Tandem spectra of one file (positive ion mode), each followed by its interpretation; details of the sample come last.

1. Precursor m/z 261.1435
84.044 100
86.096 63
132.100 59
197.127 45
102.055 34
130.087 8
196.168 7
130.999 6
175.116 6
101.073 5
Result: Likely formula C11H20N2O5 ([M+H]+, ion C11H21N2O5+). Class: Carboxylic acids and derivatives. Retention time: 44 s.
Fragment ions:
- 84.044 C4H6NO+
- 86.096 C5H12N+
- 102.055 C4H8NO2+
- 132.100 C6H14NO2+
- 197.127 C10H17N2O2+
Possible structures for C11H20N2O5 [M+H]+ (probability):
- Glu-Leu, CC(C)CC(NC(=O)C(N)CCC(=O)O)C(=O)O 0.50
- glutamylisoleucine, CCC(C)C(NC(=O)C(N)CCC(=O)O)C(=O)O 0.04
- not listed 0.46

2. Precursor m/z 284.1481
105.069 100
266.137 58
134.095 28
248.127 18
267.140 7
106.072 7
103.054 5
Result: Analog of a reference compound (OCC(O)C(O)C(O)C(CO)NCCc1ccccc1); mass difference -2.0157, -H2. Likely C14H21NO5, observed as [M+H]+. Reads as two fewer hydrogens (one more ring or double bond). The formula is firmer than the structure. Retention time: 45 s.
Fragment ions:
- 103.054 C8H7+
- 105.069 C8H9+
- 134.095 C9H12N+
- 248.127 C14H18NO3+
- 266.137 C14H20NO4+

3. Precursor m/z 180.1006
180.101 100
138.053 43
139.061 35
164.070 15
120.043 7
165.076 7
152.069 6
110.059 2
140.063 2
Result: Likely formula C10H13NO2 ([M+H]+, ion C10H14NO2+). Retention time: 48 s.
Fragment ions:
- 110.059 C6H8NO+
- 120.043 C7H6NO+
- 138.053 C7H8NO2+
- 139.061 C7H9NO2+•
- 152.069 C8H10NO2+
- 164.070 C9H10NO2+
- 165.076 C9H11NO2+•
- 180.101 C10H14NO2+ (precursor)

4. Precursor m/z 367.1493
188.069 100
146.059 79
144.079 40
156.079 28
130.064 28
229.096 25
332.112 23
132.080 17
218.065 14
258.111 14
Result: Putatively 1-beta-D-Glucopyranosyl-L-tryptophan (C17H22N2O7, [M+H]+): NC(Cc1cn(C2OC(CO)C(O)C(O)C2O)c2ccccc12)C(=O)O Stereochemistry is not determined. Retention time: 52 s.
Fragment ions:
- 130.064 C9H8N+ indolylmethyl (quinolinium)
- 132.080 C9H10N+
- 144.079 C10H10N+
- 146.059 C9H8NO+
- 156.079 C11H10N+
- 188.069 C11H10NO2+
- 218.065 C8H12NO6+
- 229.096 C13H13N2O2+
- 258.111 C15H16NO3+
- 332.112 C17H18NO6+

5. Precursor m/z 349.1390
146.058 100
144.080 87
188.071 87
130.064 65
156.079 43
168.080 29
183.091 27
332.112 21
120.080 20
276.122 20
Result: Likely formula C17H20N2O6 ([M+H]+, ion C17H21N2O6+). Retention time: 54 s.
Fragment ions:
- 120.080 C8H10N+
- 130.064 C9H8N+
- 144.080 C10H10N+
- 146.058 C9H8NO+
- 156.079 C11H10N+
- 168.080 C12H10N+
- 183.091 C12H11N2+
- 276.122 C15H18NO4+
- 332.112 C17H18NO6+

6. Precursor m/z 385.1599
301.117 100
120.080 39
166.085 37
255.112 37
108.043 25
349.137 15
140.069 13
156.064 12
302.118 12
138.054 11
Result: Likely formula C17H24N2O8 ([M+H]+, ion C17H25N2O8+). Retention time: 55 s.
Fragment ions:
- 108.043 C6H6NO+
- 120.080 C8H10N+
- 138.054 C7H8NO2+
- 140.069 C7H10NO2+
- 156.064 C7H10NO3+
- 166.085 C9H12NO2+
- 255.112 C15H15N2O2+
- 301.117 C16H17N2O4+
- 349.137 C17H21N2O6+
Possible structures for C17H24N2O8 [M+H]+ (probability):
- O=C(CNCC(=O)C(O)C(O)C(O)CO)NC(Cc1ccccc1)C(=O)O (in silico) 0.12
- O=C(CNC1C(O)OC(CO)C(O)C1O)NC(Cc1ccccc1)C(=O)O (in silico) 0.05
- not listed 0.83

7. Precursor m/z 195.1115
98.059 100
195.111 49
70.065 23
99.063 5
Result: The ion is C10H15N2O2+. Retention time: 56 s.
Fragment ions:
- 70.065 C4H8N+
- 98.059 C5H8NO+
- 195.111 C10H15N2O2+ (precursor)

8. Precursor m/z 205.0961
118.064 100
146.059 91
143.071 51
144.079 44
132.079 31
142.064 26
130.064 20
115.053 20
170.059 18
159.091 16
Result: Neutral formula C11H12N2O2 ([M+H]+); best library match Tryptophan, SMILES c1[nH]c2ccccc2c1CC(N)C(=O)O. Regioisomers cannot be ruled out by MS2. Belongs to Organoheterocyclic compounds / Indoles and derivatives. Retention time: 57 s.
Fragment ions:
- 115.053 C9H7+
- 118.064 C8H8N+ (piece *c1c[nH]c2ccccc12)
- 130.064 C9H8N+ indolylmethyl (quinolinium)
- 132.079 C9H10N+ (piece *Cc1c[nH]c2ccccc12)
- 142.064 C10H8N+
- 143.071 C10H9N+•
- 144.079 C10H10N+
- 146.059 C9H8NO+
- 159.091 C10H11N2+ tryptophan immonium
- 170.059 C11H8NO+

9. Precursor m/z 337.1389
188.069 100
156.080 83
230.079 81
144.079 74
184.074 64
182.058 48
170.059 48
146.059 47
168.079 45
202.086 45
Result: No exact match. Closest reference: 1-beta-D-Glucopyranosyl-L-tryptophan, NC(Cc1cn(C2OC(CO)C(O)C(O)C2O)c2ccccc12)C(=O)O ([M+H]+ 367.1500), shifted by -30.0106 (-CH2O). Likely C16H20N2O6, observed as [M+H]+. The link is tentative. Retention time: 58 s.
Fragment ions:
- 144.079 C10H10N+
- 146.059 C9H8NO+
- 156.080 C11H10N+
- 168.079 C12H10N+
- 170.059 C11H8NO+
- 182.058 C12H8NO+
- 184.074 C12H10NO+
- 188.069 C11H10NO2+
- 202.086 C12H12NO2+
- 230.079 C13H12NO3+

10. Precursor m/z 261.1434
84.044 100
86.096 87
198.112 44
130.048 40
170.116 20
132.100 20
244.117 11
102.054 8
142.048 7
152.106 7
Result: Neutral formula C11H20N2O5 ([M+H]+); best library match gamma-Glutamylleucine, SMILES CC(C)CC(NC(=O)CCC(N)C(=O)O)C(=O)O. A positional isomer or stereoisomer could give the same spectrum. Compound class: Carboxylic acids and derivatives. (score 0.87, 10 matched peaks). Retention time: 59 s.
Fragment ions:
- 84.044 C4H6NO+
- 86.096 C5H12N+
- 130.048 C5H8NO3+
- 132.100 C6H14NO2+
- 142.048 C6H8NO3+
- 152.106 C9H14NO+
- 170.116 C9H16NO2+
- 198.112 C10H16NO3+

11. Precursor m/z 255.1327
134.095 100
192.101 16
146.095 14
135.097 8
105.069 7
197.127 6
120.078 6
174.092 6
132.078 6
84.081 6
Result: Likely formula C12H18N2O4 ([M+H]+, ion C12H19N2O4+). Retention time: 60 s.
Fragment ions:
- 84.081 C5H10N+
- 105.069 C8H9+
- 134.095 C9H12N+
- 146.095 C10H12N+
- 192.101 C11H14NO2+
- 197.127 C10H17N2O2+
Possible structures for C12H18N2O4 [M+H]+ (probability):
- NC(CCCCn1cccc1C(=O)CO)C(=O)O (in silico) 0.17
- not listed 0.83

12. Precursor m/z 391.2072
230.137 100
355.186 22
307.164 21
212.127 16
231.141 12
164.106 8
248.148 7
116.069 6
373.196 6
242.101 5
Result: Likely formula C17H30N2O8 ([M+H]+, ion C17H31N2O8+). Class: Carboxylic acids and derivatives. Retention time: 61 s.
Fragment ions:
- 116.069 C5H10NO2+
- 164.106 C10H14NO+
- 212.127 C11H18NO3+
- 230.137 C11H20NO4+
- 242.101 C11H16NO5+
- 248.148 C11H22NO5+
- 307.164 C16H23N2O4+
- 355.186 C17H27N2O6+
- 373.196 C17H29N2O7+
Possible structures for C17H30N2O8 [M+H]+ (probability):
- CC(C)CC(NCC(=O)C(O)C(O)C(O)CO)C(=O)N1CCCC1C(=O)O (in silico) 0.17
- CCC(C)C(NCC(=O)C(O)C(O)C(O)CO)C(=O)N1CCCC1C(=O)O (in silico) 0.03
- not listed 0.80

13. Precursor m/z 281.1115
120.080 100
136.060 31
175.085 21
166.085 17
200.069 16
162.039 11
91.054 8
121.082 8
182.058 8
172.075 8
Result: [M+H]+ of C13H16N2O5. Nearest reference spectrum Asp-Phe, c1cccc(CC(NC(=O)C(N)CC(=O)O)C(=O)O)c1; the fit is partial, so an isomer is as likely. Belongs to Organic acids and derivatives > Carboxylic acids and derivatives. Retention time: 61 s.
Fragment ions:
- 91.054 C7H7+
- 120.080 C8H10N+
- 166.085 C9H12NO2+
- 172.075 C11H10NO+
- 175.085 C10H11N2O+
- 182.058 C12H8NO+
- 200.069 C12H10NO2+

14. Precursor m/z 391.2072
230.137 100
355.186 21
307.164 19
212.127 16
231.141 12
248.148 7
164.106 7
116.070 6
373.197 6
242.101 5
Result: Likely formula C17H30N2O8 ([M+H]+, ion C17H31N2O8+). Class: Carboxylic acids and derivatives. Retention time: 62 s.
Fragment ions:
- 116.070 C5H10NO2+
- 164.106 C10H14NO+
- 212.127 C11H18NO3+
- 230.137 C11H20NO4+
- 242.101 C11H16NO5+
- 248.148 C11H22NO5+
- 307.164 C16H23N2O4+
- 355.186 C17H27N2O6+
Possible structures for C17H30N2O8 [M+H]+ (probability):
- CC(C)CC(NCC(=O)C(O)C(O)C(O)CO)C(=O)N1CCCC1C(=O)O (in silico) 0.17
- CCC(C)C(NCC(=O)C(O)C(O)C(O)CO)C(=O)N1CCCC1C(=O)O (in silico) 0.03
- not listed 0.80

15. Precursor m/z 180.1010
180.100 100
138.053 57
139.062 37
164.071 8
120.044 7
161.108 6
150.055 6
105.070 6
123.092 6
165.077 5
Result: The ion is C10H14NO2+. May be an in-source fragment. Retention time: 81 s.
Fragment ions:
- 105.070 C8H9+
- 120.044 C7H6NO+
- 138.053 C7H8NO2+
- 139.062 C7H9NO2+•
- 150.055 C8H8NO2+
- 180.100 C10H14NO2+ (precursor)

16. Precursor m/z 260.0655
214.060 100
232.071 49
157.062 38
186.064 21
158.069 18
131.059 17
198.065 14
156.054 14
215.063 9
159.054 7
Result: Likely formula C12H9N3O4 ([M+H]+, ion C12H10N3O4+). Retention time: 85 s.
Fragment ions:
- 131.059 C8H7N2+
- 156.054 C9H6N3+
- 157.062 C9H7N3+•
- 158.069 C9H8N3+
- 159.054 C9H7N2O+
- 186.064 C10H8N3O+
- 198.065 C11H8N3O+
- 214.060 C11H8N3O2+
- 232.071 C11H10N3O3+

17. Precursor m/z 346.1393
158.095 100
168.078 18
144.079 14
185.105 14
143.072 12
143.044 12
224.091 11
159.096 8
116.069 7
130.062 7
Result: Likely formula C17H19N3O5 ([M+H]+, ion C17H20N3O5+). Class: Carboxylic acids and derivatives. Retention time: 85 s.
Fragment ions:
- 116.069 C5H10NO2+
- 143.044 C5H7N2O3+
- 143.072 C10H9N+•
- 144.079 C10H10N+
- 158.095 C11H12N+
- 168.078 C12H10N+
- 185.105 C12H13N2+
- 224.091 C11H14NO4+
Possible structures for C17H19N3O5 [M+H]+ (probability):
- CC1NC(C(=O)NC(CC(=O)O)C(=O)O)Cc2c1[nH]c1ccccc21 (in silico) 0.22
- not listed 0.78

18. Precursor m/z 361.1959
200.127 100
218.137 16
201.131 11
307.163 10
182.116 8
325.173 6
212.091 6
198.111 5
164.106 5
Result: The ion is C16H29N2O7+. Retention time: 87 s.
Fragment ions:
- 164.106 C10H14NO+
- 182.116 C10H16NO2+
- 198.111 C10H16NO3+
- 200.127 C10H18NO3+
- 212.091 C10H14NO4+
- 218.137 C10H20NO4+
- 307.163 C16H23N2O4+
- 325.173 C16H25N2O5+

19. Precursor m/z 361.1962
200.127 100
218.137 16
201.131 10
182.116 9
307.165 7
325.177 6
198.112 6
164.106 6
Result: The ion is C16H29N2O7+. Retention time: 88 s.
Fragment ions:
- 164.106 C10H14NO+
- 182.116 C10H16NO2+
- 198.112 C10H16NO3+
- 200.127 C10H18NO3+
- 218.137 C10H20NO4+
- 307.165 C16H23N2O4+

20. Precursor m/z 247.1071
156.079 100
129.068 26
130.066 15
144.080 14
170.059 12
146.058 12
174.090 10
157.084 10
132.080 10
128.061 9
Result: Likely formula C13H14N2O3 ([M+H]+, ion C13H15N2O3+). Retention time: 88 s.
Fragment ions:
- 129.068 C10H9+
- 132.080 C9H10N+
- 144.080 C10H10N+
- 146.058 C9H8NO+
- 156.079 C11H10N+
- 170.059 C11H8NO+
- 174.090 C11H12NO+
Possible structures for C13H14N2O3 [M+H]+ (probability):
- O=C(O)C1Cc2c([nH]c3ccccc23)C(CO)N1 0.38
- 3-(2-acetyl-1H-indol-3-yl)-2-aminopropanoic acid, CC(=O)c1[nH]c2ccccc2c1CC(N)C(=O)O 0.04
- 3-(3-acetylindol-3-yl)-2-aminopropanoic acid, CC(=O)C1(CC(N)C(=O)O)C=Nc2ccccc21 0.03
- not listed 0.55

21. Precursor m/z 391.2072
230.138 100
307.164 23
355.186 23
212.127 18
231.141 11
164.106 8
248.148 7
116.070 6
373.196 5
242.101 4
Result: Likely formula C17H30N2O8 ([M+H]+, ion C17H31N2O8+). Class: Carboxylic acids and derivatives. Retention time: 91 s.
Fragment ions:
- 116.070 C5H10NO2+
- 164.106 C10H14NO+
- 212.127 C11H18NO3+
- 230.138 C11H20NO4+
- 242.101 C11H16NO5+
- 248.148 C11H22NO5+
- 307.164 C16H23N2O4+
- 355.186 C17H27N2O6+
- 373.196 C17H29N2O7+
Possible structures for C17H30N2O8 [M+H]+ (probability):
- CC(C)CC(NCC(=O)C(O)C(O)C(O)CO)C(=O)N1CCCC1C(=O)O (in silico) 0.17
- CCC(C)C(NCC(=O)C(O)C(O)C(O)CO)C(=O)N1CCCC1C(=O)O (in silico) 0.03
- not listed 0.80

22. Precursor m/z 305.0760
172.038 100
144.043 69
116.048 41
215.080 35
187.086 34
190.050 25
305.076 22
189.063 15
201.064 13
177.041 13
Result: Likely formula C14H12N2O6 ([M+H]+, ion C14H13N2O6+). Class: Carboxylic acids and derivatives. Retention time: 94 s.
Fragment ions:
- 116.048 C8H6N+
- 144.043 C9H6NO+
- 172.038 C10H6NO2+
- 177.041 C9H7NO3+•
- 187.086 C11H11N2O+
- 190.050 C10H8NO3+
- 201.064 C11H9N2O2+
- 215.080 C12H11N2O2+
- 305.076 C14H13N2O6+ (precursor)
Possible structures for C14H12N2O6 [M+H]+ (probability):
- 2-(2-oxo-1,2-dihydroquinoline-4-carboxamido)succinic acid, O=C(O)CC(NC(=O)c1cc(O)nc2ccccc12)C(=O)O 0.25
- not listed 0.75

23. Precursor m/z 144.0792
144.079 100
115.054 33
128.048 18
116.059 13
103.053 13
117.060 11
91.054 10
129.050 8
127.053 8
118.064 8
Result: The ion is C10H10N+. Retention time: 99 s.
Fragment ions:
- 91.054 C7H7+
- 103.053 C8H7+
- 115.054 C9H7+
- 118.064 C8H8N+
- 127.053 C10H7+
- 128.048 C9H6N+
- 144.079 C10H10N+ (precursor)

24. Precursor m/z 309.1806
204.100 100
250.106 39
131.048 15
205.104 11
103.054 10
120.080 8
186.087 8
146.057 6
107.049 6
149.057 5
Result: Likely formula C16H25N2O4 ([M]+, ion C16H25N2O4+). Retention time: 100 s.
Fragment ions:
- 103.054 C8H7+
- 107.049 C7H7O+
- 120.080 C8H10N+
- 131.048 C9H7O+
- 204.100 C12H14NO2+
- 250.106 C13H16NO4+
Possible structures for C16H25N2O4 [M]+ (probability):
- C[N+](C)(C)CC(O)CC(=O)NC(Cc1ccccc1)C(=O)O (in silico) 0.21
- not listed 0.79

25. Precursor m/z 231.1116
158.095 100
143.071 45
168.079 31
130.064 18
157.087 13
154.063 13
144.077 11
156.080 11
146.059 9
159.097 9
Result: Neutral formula C13H14N2O2 ([M+H]+); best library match Tetrahydroharman-3-carboxylic acid, SMILES O=C(O)C1Cc2c([nH]c3ccccc23)C(C)N1. Isomers are not excluded. (Alkaloids and derivatives / Harmala alkaloids). Retention time: 111 s.
Fragment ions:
- 130.064 C9H8N+ indolylmethyl (quinolinium)
- 143.071 C10H9N+•
- 146.059 C9H8NO+
- 154.063 C11H8N+
- 156.080 C11H10N+
- 157.087 C11H11N+•
- 158.095 C11H12N+
- 168.079 C12H10N+

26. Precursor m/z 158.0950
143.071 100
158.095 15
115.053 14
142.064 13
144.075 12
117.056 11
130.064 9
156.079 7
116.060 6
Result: The ion is C11H12N+. May be an in-source fragment. Retention time: 112 s.
Fragment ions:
- 115.053 C9H7+
- 117.056 C8H7N+•
- 130.064 C9H8N+
- 142.064 C10H8N+
- 143.071 C10H9N+•
- 158.095 C11H12N+ (precursor)

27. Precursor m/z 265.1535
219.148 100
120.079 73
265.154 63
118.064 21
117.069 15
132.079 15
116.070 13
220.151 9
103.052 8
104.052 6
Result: Likely formula C14H20N2O3 ([M+H]+, ion C14H21N2O3+). Retention time: 113 s.
Fragment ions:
- 116.070 C5H10NO2+
- 117.069 C9H9+
- 118.064 C8H8N+
- 120.079 C8H10N+
- 132.079 C9H10N+
- 219.148 C13H19N2O+
- 265.154 C14H21N2O3+ (precursor)

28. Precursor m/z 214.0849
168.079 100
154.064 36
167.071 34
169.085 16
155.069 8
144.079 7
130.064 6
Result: The ion is C13H12NO2+. Retention time: 114 s.
Fragment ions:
- 130.064 C9H8N+
- 144.079 C10H10N+
- 154.064 C11H8N+
- 167.071 C12H9N+•
- 168.079 C12H10N+

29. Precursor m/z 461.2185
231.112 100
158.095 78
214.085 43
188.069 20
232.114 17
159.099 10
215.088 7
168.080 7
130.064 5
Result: The ion is C26H29N4O4+. Retention time: 117 s.
Fragment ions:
- 130.064 C9H8N+
- 158.095 C11H12N+
- 168.080 C12H10N+
- 188.069 C11H10NO2+
- 214.085 C13H12NO2+
- 231.112 C13H15N2O2+

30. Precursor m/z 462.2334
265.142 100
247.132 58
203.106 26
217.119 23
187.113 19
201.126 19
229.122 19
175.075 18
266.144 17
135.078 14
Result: Likely formula C21H32O10 ([M+NH4]+, ion C21H36NO10+). Class: Prenol lipids. Retention time: 124 s.
Fragment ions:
- 175.075 C11H11O2+
- 201.126 C14H17O+
- 203.106 C13H15O2+
- 217.119 C14H17O2+
- 247.132 C15H19O3+
- 265.142 C15H21O4+
Possible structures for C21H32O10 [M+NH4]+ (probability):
- dihydrophaseic acid 4-O-glucoside, CC(C=CC1(O)C2(C)COC1(C)CC(OC1OC(CO)C(O)C(O)C1O)C2)=CC(=O)O 0.27
- CC1C2(OC3OC(CO)C(O)C(O)C3O)CC34CC(=O)OC3(CC(O)C4C)C1(C)CO2 0.05
- not listed 0.68

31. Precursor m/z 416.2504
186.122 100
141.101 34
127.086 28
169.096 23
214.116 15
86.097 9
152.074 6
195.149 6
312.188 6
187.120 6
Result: Unknown. Retention time: 126 s.

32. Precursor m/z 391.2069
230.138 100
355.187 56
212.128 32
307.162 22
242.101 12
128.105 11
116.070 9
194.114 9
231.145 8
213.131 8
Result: Likely formula C17H30N2O8 ([M+H]+, ion C17H31N2O8+). Retention time: 128 s.
Fragment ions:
- 116.070 C5H10NO2+
- 128.105 C7H14NO+
- 212.128 C11H18NO3+
- 230.138 C11H20NO4+
- 242.101 C11H16NO5+
- 307.162 C16H23N2O4+
Possible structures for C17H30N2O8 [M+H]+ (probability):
- CC(C)CC(NCC(=O)C(O)C(O)C(O)CO)C(=O)N1CCCC1C(=O)O (in silico) 0.17
- CCC(C)C(NCC(=O)C(O)C(O)C(O)CO)C(=O)N1CCCC1C(=O)O (in silico) 0.03
- not listed 0.80

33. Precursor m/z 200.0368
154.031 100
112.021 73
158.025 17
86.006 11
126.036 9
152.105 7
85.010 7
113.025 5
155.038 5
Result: Likely formula C8H9NO3S ([M+H]+, ion C8H10NO3S+). Class: Carboxylic acids and derivatives. Retention time: 144 s.
Fragment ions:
- 85.010 C4H5S+
- 86.006 C3H4NS+
- 112.021 C5H6NS+
- 126.036 C6H8NS+
- 154.031 C7H8NOS+
- 158.025 C6H8NO2S+

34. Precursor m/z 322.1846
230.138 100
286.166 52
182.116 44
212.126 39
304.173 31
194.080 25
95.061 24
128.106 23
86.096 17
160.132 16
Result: Likely formula C14H27NO7 ([M+H]+, ion C14H28NO7+). Class: Carboxylic acids and derivatives. Retention time: 155 s.
Fragment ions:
- 86.096 C5H12N+
- 128.106 C7H14NO+
- 160.132 C8H18NO2+
- 212.126 C11H18NO3+
- 230.138 C11H20NO4+
- 304.173 C14H26NO6+
Possible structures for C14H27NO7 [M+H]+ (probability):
- CCOC(=O)C(CC(C)C)NCC(=O)C(O)C(O)C(O)CO (in silico) 0.10
- not listed 0.90

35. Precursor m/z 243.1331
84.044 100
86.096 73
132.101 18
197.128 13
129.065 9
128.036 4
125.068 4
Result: The ion is C11H19N2O4+. Class: Carboxylic acids and derivatives. Retention time: 156 s.
Fragment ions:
- 84.044 C4H6NO+
- 86.096 C5H12N+
- 129.065 C5H9N2O2+
- 132.101 C6H14NO2+
- 197.128 C10H17N2O2+

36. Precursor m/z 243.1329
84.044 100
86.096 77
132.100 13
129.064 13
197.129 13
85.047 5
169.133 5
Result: Level 3: related to the [M+H]+ ion of Pyroglutamylvaline, CC(C)C(NC(=O)C1CCC(=O)N1)C(=O)O, with +CH2 (+14.0157 Da). Likely C11H18N2O4, observed as [M+H]+. Probably one more CH2 (methylated form or homolog); the site is not known. The link is tentative. Retention time: 158 s.
Fragment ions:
- 84.044 C4H6NO+
- 86.096 C5H12N+
- 129.064 C5H9N2O2+
- 132.100 C6H14NO2+
- 169.133 C9H17N2O+

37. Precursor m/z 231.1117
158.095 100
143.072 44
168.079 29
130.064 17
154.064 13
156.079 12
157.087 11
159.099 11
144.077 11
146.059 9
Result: C13H14N2O2, seen as [M+H]+. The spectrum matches Tetrahydroharman-3-carboxylic acid, CC1NC(C(=O)O)Cc2c1[nH]c1ccccc21 (MSI level 2). Belongs to Harmala alkaloids. Retention time: 158 s.
Fragment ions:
- 130.064 C9H8N+ indolylmethyl (quinolinium)
- 143.072 C10H9N+•
- 146.059 C9H8NO+
- 154.064 C11H8N+
- 156.079 C11H10N+
- 157.087 C11H11N+•
- 158.095 C11H12N+
- 168.079 C12H10N+

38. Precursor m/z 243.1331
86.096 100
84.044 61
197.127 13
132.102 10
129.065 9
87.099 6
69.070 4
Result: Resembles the [M+H]+ spectrum of Pyroglutamylvaline (CC(C)C(NC(=O)C1CCC(=O)N1)C(=O)O, m/z 229.1183); the precursor differs by +CH2. Likely C11H18N2O4, observed as [M+H]+. Most simply one more CH2 (methylated form or homolog), position undetermined. Treat the relationship as a lead only. Retention time: 160 s.
Fragment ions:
- 69.070 C5H9+
- 84.044 C4H6NO+
- 86.096 C5H12N+
- 129.065 C5H9N2O2+
- 197.127 C10H17N2O2+

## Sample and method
Source given for the study: food metagenome
Mass spectrometer: maXis
Run details: food category: food_source_plant; setting: liquid; method: C18 reverse phase UHPLC, ESI positive, Bruker maXis impact HD; extract: ethanol-water (9:1); material: Soy_sauce
Project: GFOP - Food - Beverage - Data set 1
Keywords: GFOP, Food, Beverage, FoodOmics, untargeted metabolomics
